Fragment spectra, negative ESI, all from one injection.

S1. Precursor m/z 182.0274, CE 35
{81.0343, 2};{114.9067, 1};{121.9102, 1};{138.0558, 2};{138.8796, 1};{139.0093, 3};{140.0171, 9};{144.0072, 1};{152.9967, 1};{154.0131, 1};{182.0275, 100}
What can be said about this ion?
C8H8NO2S-; most likely C8H9NO2S as [M-H]-. No structure assigned. (p = 0.94). Eluted at 5.0 min.
Fragment ions: 81.0343: C5H5O- | 138.0558: C7H8NO2- (CS lost) | 139.0093: C6H5NOS-• | 140.0171: C6H6NOS- (C2H2O lost) | 182.0275: C8H8NO2S- precursor
Possible structures for C8H9NO2S [M-H]- (probability): N-(4-hydroxy-3-sulfanylphenyl)acetamide, CC(=O)Nc1ccc(O)c(S)c1, p=0.12 | other, p=0.88

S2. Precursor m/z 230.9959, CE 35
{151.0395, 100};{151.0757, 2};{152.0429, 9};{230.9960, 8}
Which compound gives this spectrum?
C8H7O6S-; most likely C8H8O6S as [M-H]-. No structure assigned. (p = 1.00). Eluted at 5.0 min.
Fragment ions: 151.0395: C8H7O3- (SO3 lost) | 230.9960: C8H7O6S- precursor

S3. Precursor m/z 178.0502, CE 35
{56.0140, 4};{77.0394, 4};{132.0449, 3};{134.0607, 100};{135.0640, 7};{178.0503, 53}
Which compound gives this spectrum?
Ion formula C9H8NO3-; adduct and structure open. (p = 1.00). Eluted at 5.0 min.
Fragment ions: 77.0394: C6H5- | 134.0607: C8H8NO- (CO2 lost) | 178.0503: C9H8NO3- precursor

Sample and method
Instrument: Thermo Orbitrap Exploris 480
Sample metadata: run type: pooled QC; material: Urine; chromatography: Reversed phase; ACQUITY UPLC HSS C18 (100 x 2.1mm,1.8um); sample source: Solvent Mixture
Dataset: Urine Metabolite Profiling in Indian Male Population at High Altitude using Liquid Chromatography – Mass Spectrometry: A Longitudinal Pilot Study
